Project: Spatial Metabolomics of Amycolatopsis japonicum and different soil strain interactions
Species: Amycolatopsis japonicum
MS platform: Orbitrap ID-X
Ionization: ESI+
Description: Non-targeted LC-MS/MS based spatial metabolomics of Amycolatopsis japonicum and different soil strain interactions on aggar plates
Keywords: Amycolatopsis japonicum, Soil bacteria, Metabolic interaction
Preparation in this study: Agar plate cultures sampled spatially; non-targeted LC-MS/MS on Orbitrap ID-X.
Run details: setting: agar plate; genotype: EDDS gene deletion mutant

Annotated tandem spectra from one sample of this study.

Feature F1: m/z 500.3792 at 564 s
71.086[225] = C5H11+
73.065[44] = C4H9O+
89.060[1000] = C4H9O2+
133.087[436] = C6H13O3+
177.114[88]
200.941[51]
252.773[51]
377.282[57]
451.013[54]
-> C24H54NO9+; most likely C24H50O9 as [M+NH4]+. No structure assigned. Confidence 0.98.
Candidates for C24H50O9 [M+NH4]+, with the chance of each: CCCCCCCCOCCOCCOCCOCCOCCOCCOCCOCCO 0.30 | CCCCC(CC)COCCOCCOCCOCCOCCOCCOCCOCCO 0.03 | not listed 0.67

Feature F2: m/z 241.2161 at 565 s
55.054[1000] = C4H7+
57.070[752] = C4H9+
67.054[378] = C5H7+
69.070[985] = C5H9+
81.070[534] = C6H9+
83.085[480] = C6H11+
93.070[401] = C7H9+
95.085[454] = C7H11+
97.064[229] = C6H9O+
97.101[252] = C7H13+
107.085[276] = C8H11+
109.101[231] = C8H13+
121.101[214] = C9H13+
135.117[230]
-> Ion formula C15H29O2+; adduct and structure open. Confidence 0.99.

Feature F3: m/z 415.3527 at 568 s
70.065[341] = C4H8N+
97.076[23]
115.086[1000] = C5H11N2O+
116.070[117] = C5H10NO2+
119.085[766] = C9H11+
133.097[30]
141.066[27]
379.334[30]
397.343[29]
-> C23H47N2O4+; most likely C23H46N2O4 as [M+H]+. No structure assigned. Confidence 0.99.
Candidates for C23H46N2O4 [M+H]+, with the chance of each: 3-hydroxyoctadecanoyl ornithine, CCCCCCCCCCCCCCCC(O)CC(=O)NC(CCCN)C(=O)O 0.19 | not listed 0.81

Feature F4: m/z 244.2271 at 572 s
55.054[52] = C4H7+
57.070[262] = C4H9+
62.060[1000] = C2H8NO+
76.901[46]
81.070[63] = C6H9+
95.086[112] = C7H11+
117.874[43]
-> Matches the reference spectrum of N-lauroylethanolamine. Formula C14H29NO2, ion [M+H]+, structure CCCCCCCCCCCC(=O)NCCO. Lipid shorthand: NAE 12:0. Chain, branch and double-bond positions are not determined.

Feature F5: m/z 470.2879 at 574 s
69.070[56] = C5H9+
75.044[94] = C3H7O2+
83.085[52] = C6H11+
89.060[44] = C4H9O2+
97.101[48] = C7H13+
98.984[190] = H4O4P+
111.117[27]
155.010[1000] = C3H8O5P+
173.022[43] = C3H10O6P+
198.052[44] = C5H13NO5P+
216.063[35]
329.268[852] = C19H37O4+
409.235[112] = C19H38O7P+
470.289[37] = C21H45NO8P+ (precursor)
-> Ion formula C21H45NO8P+; adduct and structure open. Confidence 1.00.

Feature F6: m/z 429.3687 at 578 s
70.065[304] = C4H8N+
97.076[21]
115.087[1000] = C5H11N2O+
116.071[115] = C5H10NO2+
133.098[32]
141.067[24]
393.351[29]
411.361[33]
-> C24H49N2O4+; most likely C24H48N2O4 as [M+H]+. No structure assigned. Confidence 1.00.
Candidates for C24H48N2O4 [M+H]+, with the chance of each: CCCCCCCCCCCCCCCCC(O)CC(=O)NC(CCCN)C(=O)O (in silico) 0.21 | not listed 0.79

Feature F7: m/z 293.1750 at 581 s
57.070[706] = C4H9+
69.069[37]
87.007[84] = C3H3O3+
135.043[77] = C8H7O2+
151.113[33]
163.111[293] = C11H15O+
191.106[63] = C12H15O2+
203.143[226] = C14H19O+
209.117[44] = C12H17O3+
219.151[67]
219.174[1000] = C15H23O+
237.112[134] = C13H17O4+
265.179[43] = C16H25O3+
293.174[109] = C17H25O4+ (precursor)
-> C17H25O4+; most likely C17H24O4 as [M+H]+. No structure assigned. Confidence 0.99.
Candidates for C17H24O4 [M+H]+, with the chance of each: 3-(3,5-ditert-butyl-4-hydroxyphenyl)-2-oxopropanoic acid, CC(C)(C)c1cc(CC(=O)C(=O)O)cc(C(C)(C)C)c1O 0.48 | not listed 0.52

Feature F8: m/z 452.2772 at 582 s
67.054[52] = C5H7+
81.070[81] = C6H9+
83.085[65] = C6H11+
89.059[339] = C4H9O2+
95.085[119] = C7H11+
109.101[60] = C8H13+
123.117[62] = C9H15+
133.086[204] = C6H13O3+
155.010[75] = C3H8O5P+
179.179[73] = C13H23+
197.190[414] = C13H25O+
239.149[264]
280.264[61] = C18H34NO+
311.258[1000] = C19H35O3+
-> LPE 16:1, C21H42NO7P, [M+H]+; lysophosphatidylethanolamine by its class-specific fragments.

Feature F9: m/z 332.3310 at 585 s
91.054[1000] = C7H7+
240.268[298] = C16H34N+
332.331[369] = C23H42N+ (precursor)
-> Ion formula C23H42N+; adduct and structure open. Confidence 1.00.

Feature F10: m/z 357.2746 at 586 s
69.070[28] = C5H9+
81.070[42] = C6H9+
83.060[153] = C4H7N2+
83.085[21] = C6H11+
84.044[406] = C4H6NO+
95.085[45] = C7H11+
97.101[42] = C7H13+
101.071[62] = C4H9N2O+
129.066[317] = C5H9N2O2+
130.050[1000] = C5H8NO3+
147.076[247] = C5H11N2O3+
228.233[68] = C14H30NO+
247.097[24]
-> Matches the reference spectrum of Gln-C14:0. Formula C19H36N2O4, ion [M+H]+, structure CCCCCCCCCCCCCC(=O)NC(CCC(N)=O)C(=O)O. Chain isomers are possible.

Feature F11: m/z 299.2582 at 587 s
57.033[246] = C3H5O+
57.070[1000] = C4H9+
67.054[193] = C5H7+
69.070[286] = C5H9+
71.085[335] = C5H11+
81.070[305] = C6H9+
83.085[166] = C6H11+
85.101[146] = C6H13+
95.085[445] = C7H11+
97.101[66] = C7H13+
109.101[186] = C8H13+
111.117[72] = C8H15+
123.117[84] = C9H15+
299.259[355] = C18H35O3+ (precursor)
-> Ion formula C18H35O3+; adduct and structure open. May be an in-source fragment. Confidence 1.00.

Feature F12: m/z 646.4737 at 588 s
83.085[21] = C6H11+
85.101[100] = C6H13+
87.044[98] = C4H7O2+
89.059[1000] = C4H9O2+
96.960[26]
117.091[73] = C6H13O2+
131.071[33] = C6H11O3+
133.086[510] = C6H13O3+
177.112[118] = C8H17O4+
215.200[58] = C13H27O2+
221.139[22]
503.306[38]
629.448[21] = C31H65O12+
646.481[32]
-> Level 3: related to the [M+NH4]+ ion of Polidocanol, CCCCCCCCCCCCOCCOCCOCCOCCOCCOCCOCCOCCOCCO, with +CH2O2 (+46.0055 Da). Ion C31H68NO12+, neutral C31H64O12. The scaffold is a hypothesis.

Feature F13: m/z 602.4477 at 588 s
85.101[119] = C6H13+
87.044[83] = C4H7O2+
89.059[1000] = C4H9O2+
117.091[80] = C6H13O2+
131.070[21] = C6H11O3+
133.086[514] = C6H13O3+
171.174[27] = C11H23O+
177.112[144] = C8H17O4+
215.201[46] = C13H27O2+
221.138[27] = C10H21O5+
259.227[40] = C15H31O3+
459.285[57]
585.422[31] = C29H61O11+
-> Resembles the [M+NH4]+ spectrum of Polidocanol (CCCCCCCCCCCCOCCOCCOCCOCCOCCOCCOCCOCCOCCO, m/z 600.4681); the precursor differs by +O -CH2. Likely C29H60O11, observed as [M+NH4]+. The link is tentative.

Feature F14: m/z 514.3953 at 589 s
71.085[189] = C5H11+
73.065[54] = C4H9O+
85.101[128] = C6H13+
87.044[43] = C4H7O2+
89.059[1000] = C4H9O2+
117.091[69] = C6H13O2+
133.086[500] = C6H13O3+
171.174[31]
177.112[92] = C8H17O4+
215.201[44]
221.139[25]
259.226[37]
371.228[74] = C16H35O9+
497.369[43]
-> C25H56NO9+; most likely C25H52O9 as [M+NH4]+. No structure assigned. Confidence 0.94.
Candidates for C25H52O9 [M+NH4]+, with the chance of each: CCCCCCCCCOCCOCCOCCOCCOCCOCCOCCOCCO 0.46 | CC(C)CCCCCCOCCOCCOCCOCCOCCOCCOCCOCCO (in silico) 0.03 | not listed 0.51

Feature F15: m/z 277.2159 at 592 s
67.054[499] = C5H7+
79.054[435] = C6H7+
81.070[565] = C6H9+
83.086[106] = C6H11+
91.055[184] = C7H7+
93.070[804] = C7H9+
95.086[338] = C7H11+
107.086[354] = C8H11+
109.102[115] = C8H13+
121.102[1000] = C9H13+
133.102[108] = C10H13+
135.118[625] = C10H15+
149.134[154]
277.218[184] = C18H29O2+ (precursor)
-> Ion formula C18H29O2+; adduct and structure open. Confidence 1.00.

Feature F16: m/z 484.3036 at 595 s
69.070[39]
75.044[73] = C3H7O2+
83.085[50] = C6H11+
89.060[401] = C4H9O2+
97.101[60] = C7H13+
98.984[214] = H4O4P+
133.086[219] = C6H13O3+
155.010[1000] = C3H8O5P+
195.123[48] = C8H19O5+
198.053[59] = C5H13NO5P+
283.176[167]
321.920[41]
343.285[781]
423.250[76] = C20H40O7P+
-> Ion formula C22H47NO8P+; adduct and structure open. Confidence 0.99.

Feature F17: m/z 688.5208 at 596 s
87.044[101] = C4H7O2+
89.059[1000] = C4H9O2+
131.070[39]
133.086[662] = C6H13O3+
177.112[149] = C8H17O4+
195.122[25]
221.138[33]
239.148[24]
283.176[33]
309.194[28]
315.190[25]
415.252[33]
503.307[216] = C22H47O12+
688.524[47] = C34H74NO12+ (precursor)
-> C34H74NO12+; most likely C34H70O12 as [M+NH4]+. No structure assigned. Confidence 0.89.
Candidates for C34H70O12 [M+NH4]+, with the chance of each: CCCCCCCCCCCCOCCOCCOCCOCCOCCOCCOCCOCCOCCOCCOCCO 0.36 | CCCCCCCCCCC(C)OCCOCCOCCOCCOCCOCCOCCOCCOCCOCCOCCO (in silico) 0.04 | not listed 0.60

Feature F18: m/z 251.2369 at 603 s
55.054[1000] = C4H7+
57.070[463] = C4H9+
67.054[474] = C5H7+
69.070[882] = C5H9+
79.054[263] = C6H7+
81.070[771] = C6H9+
83.085[535] = C6H11+
93.070[331] = C7H9+
95.085[847] = C7H11+
97.101[393] = C7H13+
107.085[284] = C8H11+
109.101[375] = C8H13+
121.101[274] = C9H13+
135.117[223] = C10H15+
-> Ion formula C17H31O+; adduct and structure open. Confidence 1.00.

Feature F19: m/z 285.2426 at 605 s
57.033[415] = C3H5O+
57.070[1000] = C4H9+
67.054[207] = C5H7+
69.070[306] = C5H9+
71.085[389] = C5H11+
81.070[416] = C6H9+
83.085[157] = C6H11+
85.101[142] = C6H13+
95.085[424] = C7H11+
97.101[160] = C7H13+
109.101[161] = C8H13+
115.964[86]
123.116[87] = C9H15+
285.243[195] = C17H33O3+ (precursor)
-> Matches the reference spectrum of MG 14:0: C17H34O4, ion [M+H-H2O]+.

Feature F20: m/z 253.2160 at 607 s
55.054[846] = C4H7+
57.070[608] = C4H9+
67.054[796] = C5H7+
69.070[713] = C5H9+
79.054[434] = C6H7+
81.070[1000] = C6H9+
83.085[294] = C6H11+
85.101[469] = C6H13+
91.054[266] = C7H7+
93.070[246] = C7H9+
95.085[877] = C7H11+
97.101[245] = C7H13+
107.085[336] = C8H11+
109.101[349] = C8H13+
-> Ion formula C16H29O2+; adduct and structure open. Confidence 1.00.

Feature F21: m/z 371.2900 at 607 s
69.070[30]
81.070[43] = C6H9+
83.060[152] = C4H7N2+
84.044[370] = C4H6NO+
95.085[54] = C7H11+
101.071[60] = C4H9N2O+
109.101[22]
129.066[344] = C5H9N2O2+
130.050[1000] = C5H8NO3+
147.076[262] = C5H11N2O3+
242.248[67] = C15H32NO+
-> C20H39N2O4+; most likely C20H38N2O4 as [M+H]+. No structure assigned. Confidence 0.99.
Candidates for C20H38N2O4 [M+H]+, with the chance of each: 5-amino-5-oxo-2-(pentadecanoylamino)pentanoic acid, CCCCCCCCCCCCCCC(=O)NC(CCC(N)=O)C(=O)O (in silico) 0.09 | not listed 0.91

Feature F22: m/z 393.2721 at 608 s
69.070[56] = C5H9+
81.070[61] = C6H9+
83.085[47] = C6H11+
89.059[118]
95.085[72] = C7H11+
98.984[118]
109.100[40] = C8H13+
123.053[107] = C4H8N2NaO+
151.048[454] = C5H8N2NaO2+
152.032[302] = C5H7NNaO3+
155.010[361]
169.058[411] = C5H10N2NaO3+
376.251[98]
393.273[1000] = C20H38N2NaO4+ (precursor)
-> C20H38N2NaO4+; most likely C20H38N2O4 as [M+Na]+. No structure assigned. Likely class: Carboxylic acids and derivatives. Confidence 0.95.
Candidates for C20H38N2O4 [M+Na]+, with the chance of each: 5-amino-5-oxo-2-(pentadecanoylamino)pentanoic acid, CCCCCCCCCCCCCCC(=O)NC(CCC(N)=O)C(=O)O (in silico) 0.07 | not listed 0.93

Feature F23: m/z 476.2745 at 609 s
81.070[21]
95.085[25]
120.966[180]
145.998[69] = C2H6NNaO3P+
164.008[61] = C2H8NNaO4P+
176.992[77] = C3H7NaO5P+
195.003[204] = C3H9NaO6P+
313.274[638] = C19H37O3+
353.265[74] = C19H38NaO4+
415.222[254] = C19H37NaO6P+
433.232[1000] = C19H39NaO7P+
476.274[203] = C21H44NNaO7P+ (precursor)
-> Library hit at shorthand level: LPE 16:0 | C21H44NO7P | [M+Na]+.

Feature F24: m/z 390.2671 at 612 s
74.023[435] = C2H4NO2+
75.026[302] = C3H7S+
102.055[78] = C4H8NO2+
131.016[23]
149.026[220] = C5H9O3S+
166.053[1000] = C5H12NO3S+
280.263[126] = C18H34NO+
326.268[572] = C19H36NO3+
-> C20H40NO4S+; most likely C20H39NO4S as [M+H]+. No structure assigned. Confidence 0.99.
Candidates for C20H39NO4S [M+H]+, with the chance of each: 4-methylsulfinyl-2-(pentadecanoylamino)butanoic acid, CCCCCCCCCCCCCCC(=O)NC(CCS(C)=O)C(=O)O (in silico) 0.11 | not listed 0.89

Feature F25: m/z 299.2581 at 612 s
57.033[335] = C3H5O+
57.070[1000] = C4H9+
67.054[243] = C5H7+
69.070[321] = C5H9+
71.085[357] = C5H11+
72.044[64]
81.070[370] = C6H9+
83.085[166] = C6H11+
85.101[161] = C6H13+
95.085[494] = C7H11+
97.101[121] = C7H13+
109.101[204] = C8H13+
123.117[73] = C9H15+
299.259[176] = C18H35O3+ (precursor)
-> Ion formula C18H35O3+; adduct and structure open. Likely class: Glycerolipids. Confidence 1.00.

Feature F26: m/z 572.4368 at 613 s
85.101[86] = C6H13+
87.044[83] = C4H7O2+
89.059[1000] = C4H9O2+
90.063[118]
107.049[122] = C7H7O+
117.090[55] = C6H13O2+
133.086[516] = C6H13O3+
134.089[128]
161.079[41]
161.934[38]
177.112[111] = C8H17O4+
556.413[53]
-> C28H62NO10+; most likely C28H58O10 as [M+NH4]+. No structure assigned. Confidence 0.96.
Candidates for C28H58O10 [M+NH4]+, with the chance of each: CCCCCCCCCCOCCOCCOCCOCCOCCOCCOCCOCCOCCO 0.13 | CCCCCCC(CCC)OCCOCCOCCOCCOCCOCCOCCOCCOCCO 0.05 | CCCCCCCCC(C)OCCOCCOCCOCCOCCOCCOCCOCCOCCO (in silico) 0.04 | not listed 0.78

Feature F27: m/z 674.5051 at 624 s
87.044[103] = C4H7O2+
89.059[1000] = C4H9O2+
131.070[27]
133.085[630] = C6H13O3+
175.096[23]
177.112[131] = C8H17O4+
221.138[40] = C10H21O5+
283.175[24]
415.254[21]
459.280[33]
503.306[201] = C22H47O12+
674.510[24] = C33H72NO12+ (precursor)
-> C33H72NO12+; most likely C33H68O12 as [M+NH4]+. No structure assigned. Likely class: Organooxygen compounds. Confidence 0.95.
Candidates for C33H68O12 [M+NH4]+, with the chance of each: CCCCCCCCCCCOCCOCCOCCOCCOCCOCCOCCOCCOCCOCCOCCO 0.26 | CCCCCCCCCC(C)OCCOCCOCCOCCOCCOCCOCCOCCOCCOCCOCCO (in silico) 0.04 | not listed 0.70

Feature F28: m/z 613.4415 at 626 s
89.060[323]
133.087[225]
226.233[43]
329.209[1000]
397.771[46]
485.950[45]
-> Not annotated.

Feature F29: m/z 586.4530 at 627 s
87.044[60] = C4H7O2+
89.059[1000] = C4H9O2+
90.063[170]
131.070[21]
133.086[590] = C6H13O3+
134.089[143]
177.112[103] = C8H17O4+
178.115[37]
221.138[28]
327.202[37]
372.232[28]
415.255[145] = C18H39O10+
416.258[221]
-> C29H64NO10+; most likely C29H60O10 as [M+NH4]+. No structure assigned. Confidence 0.94.
Candidates for C29H60O10 [M+NH4]+, with the chance of each: CCCCCCCCCCCOCCOCCOCCOCCOCCOCCOCCOCCOCCO 0.17 | CCCCCCCCCC(C)OCCOCCOCCOCCOCCOCCOCCOCCOCCO (in silico) 0.05 | not listed 0.78

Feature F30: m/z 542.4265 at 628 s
87.044[43] = C4H7O2+
89.060[1000] = C4H9O2+
90.063[153]
133.086[594] = C6H13O3+
134.089[159]
177.112[99] = C8H17O4+
178.115[40]
221.139[24]
283.175[30]
284.180[21]
327.201[35]
328.205[26]
371.227[171] = C16H35O9+
372.231[294]
-> C27H60NO9+; most likely C27H56O9 as [M+NH4]+. No structure assigned. Likely class: Organooxygen compounds. Confidence 0.96.
Candidates for C27H56O9 [M+NH4]+, with the chance of each: CCCCCCCCCCCOCCOCCOCCOCCOCCOCCOCCOCCO 0.18 | CCCCCCCCCC(C)OCCOCCOCCOCCOCCOCCOCCOCCO (in silico) 0.10 | CCCCCCCCC(CC)OCCOCCOCCOCCOCCOCCOCCOCCO (in silico) 0.04 | not listed 0.68

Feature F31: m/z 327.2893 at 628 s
67.054[350] = C5H7+
69.070[197] = C5H9+
71.086[599] = C5H11+
81.070[583] = C6H9+
83.086[327] = C6H11+
85.102[214] = C6H13+
89.060[1000]
95.086[733] = C7H11+
97.102[219] = C7H13+
103.076[104] = C5H11O2+
109.102[336] = C8H13+
123.117[72] = C9H15+
133.087[240]
327.292[483] = C20H39O3+ (precursor)
-> Ion formula C20H39O3+; adduct and structure open. May be an in-source fragment. Confidence 1.00.

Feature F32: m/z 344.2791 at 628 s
62.982[88]
69.069[35]
71.085[31]
73.028[37]
74.060[80] = C3H8NO+
81.070[51] = C6H9+
89.060[120]
95.086[70] = C7H11+
102.055[134] = C4H8NO2+
103.039[283] = C4H7O3+
109.101[28]
120.065[1000] = C4H10NO3+
133.086[45]
303.192[86]
-> Ion formula C19H38NO4+; adduct and structure open. Confidence 0.97.

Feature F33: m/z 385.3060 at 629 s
67.054[26]
81.070[44] = C6H9+
83.061[138] = C4H7N2+
83.086[32] = C6H11+
84.045[373] = C4H6NO+
95.086[64] = C7H11+
101.071[66] = C4H9N2O+
109.101[41] = C8H13+
129.067[339] = C5H9N2O2+
130.051[1000] = C5H8NO3+
143.082[24]
144.066[63]
147.077[290]
256.266[66]
-> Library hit: Gln-C16:0; C21H40N2O4; [M+H]+; N(C(=O)CCCCCCCCCCCCCCC)C(CCC(N)=O)C(=O)O. Chain, branch and double-bond positions are not determined.
